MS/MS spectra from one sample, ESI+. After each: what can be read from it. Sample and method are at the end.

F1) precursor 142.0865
142.0866 100 C7H12NO2+ precursor; 114.0915 12 C6H12NO+; 114.0552 5 C5H8NO2+; 112.0871 9; 96.0810 19 C6H10N+; 88.0233 4; 85.0762 6; 68.0497 7 C4H6N+; 60.9580 7; 56.9651 4
Interpretation: The ion is C7H12NO2+. Observed at 1060 s. CE 53.

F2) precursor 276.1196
276.1194 100 C10H18N3O6+ precursor; 259.1659 16; 259.0925 8 C10H15N2O6+; 234.1856 9; 186.0878 13 C7H12N3O3+; 130.0866 8 C6H12NO2+; 84.0809 21 C5H10N+; 84.0446 20 C4H6NO+; 74.0714 18; 70.0653 14 C4H8N+
Interpretation: The ion is C10H18N3O6+. Observed at 1061 s. CE 53.

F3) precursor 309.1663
309.1662 72 C12H25N2O7+ precursor; 291.1553 7 C12H23N2O6+; 180.0874 5 C6H14NO5+; 130.0865 44 C6H12NO2+; 99.0442 4 C5H7O2+; 85.0843 6; 84.0809 100 C5H10N+; 70.0653 10 C4H8N+; 69.0337 6 C4H5O+; 67.0545 5 C5H7+
Interpretation: C12H25N2O7+; most likely C12H24N2O7 as [M+H]+. No structure assigned. Observed at 1062 s. CE 53.
Structure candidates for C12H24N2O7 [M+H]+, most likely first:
  fructosyl-lysine, NC(CCCCNCC(=O)C(O)C(O)C(O)CO)C(=O)O (0.28)
  NCCCCC(NCC1(O)OC(CO)C(O)C1O)C(=O)O (0.07)
  NC(CCCCNCC1(O)OCC(O)C(O)C1O)C(=O)O (0.05)
  NCCCCC(NCC(=O)C(O)C(O)C(O)CO)C(=O)O (0.05)
  NCCCCC(NCC1(O)OCC(O)C(O)C1O)C(=O)O (0.04)
  none of these (0.51)

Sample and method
Organism listed for the study: Mus musculus
Instrument: Thermo Q Exactive Orbitrap
Sample metadata: material: Feces; chromatography: HILIC; Merck SeQuant ZIC-pHILIC (150 x 2.1mm,5um)
Data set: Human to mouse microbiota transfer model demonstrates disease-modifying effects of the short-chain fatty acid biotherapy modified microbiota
